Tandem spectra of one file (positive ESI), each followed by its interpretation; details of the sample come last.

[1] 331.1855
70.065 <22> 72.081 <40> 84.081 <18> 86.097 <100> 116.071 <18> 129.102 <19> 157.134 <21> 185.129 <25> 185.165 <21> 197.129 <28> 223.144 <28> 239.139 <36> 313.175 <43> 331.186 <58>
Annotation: Best ion formula, uncertain: C15H27N2O6+. Class: Carboxylic acids and derivatives. Retention time: 34 s.

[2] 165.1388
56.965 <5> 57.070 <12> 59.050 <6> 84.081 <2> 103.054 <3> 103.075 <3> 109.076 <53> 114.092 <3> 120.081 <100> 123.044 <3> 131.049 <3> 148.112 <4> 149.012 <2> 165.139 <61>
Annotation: Composition C10H17N2+; not identified further. Retention time: 38 s.

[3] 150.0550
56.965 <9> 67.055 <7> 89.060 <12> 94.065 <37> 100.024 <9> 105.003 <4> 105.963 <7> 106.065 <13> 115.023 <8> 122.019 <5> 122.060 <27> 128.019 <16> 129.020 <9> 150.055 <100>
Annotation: Composition C8H8NO2+; not identified further. Retention time: 38 s.

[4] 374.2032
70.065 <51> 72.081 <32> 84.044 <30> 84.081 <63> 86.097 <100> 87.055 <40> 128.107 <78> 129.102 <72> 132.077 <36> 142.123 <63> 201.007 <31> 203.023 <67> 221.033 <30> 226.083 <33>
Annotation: Fragments: 128.107 C7H14NO+, 86.097 C5H12N+. Likely formula C15H27N5O6 ([M+H]+, ion C15H28N5O6+). Retention time: 39 s.
Possible structures for C15H27N5O6 [M+H]+ (probability): Asn-Gln-Ile, CCC(C)C(NC(=O)C(CCC(N)=O)NC(=O)C(N)CC(N)=O)C(=O)O, p=5% | Asn-Gln-Leu, CC(C)CC(NC(=O)C(CCC(N)=O)NC(=O)C(N)CC(N)=O)C(=O)O, p=5% | none of these, p=90%

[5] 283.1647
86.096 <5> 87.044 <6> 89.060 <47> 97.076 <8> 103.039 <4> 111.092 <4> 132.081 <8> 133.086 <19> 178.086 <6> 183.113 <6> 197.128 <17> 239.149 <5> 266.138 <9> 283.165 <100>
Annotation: Best ion formula, uncertain: C14H23N2O4+. Another ion of the same compound would help confirm this. Retention time: 60 s.

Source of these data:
Organism: Homo sapiens
Instrument: Q Exactive
Study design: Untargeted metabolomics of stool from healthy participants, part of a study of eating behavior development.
Material: stool
Clinical group: healthy
Method: C18 RP-UHPLC, Q Exactive, positive mode
Extract: ethanol-water (9:1)
Study: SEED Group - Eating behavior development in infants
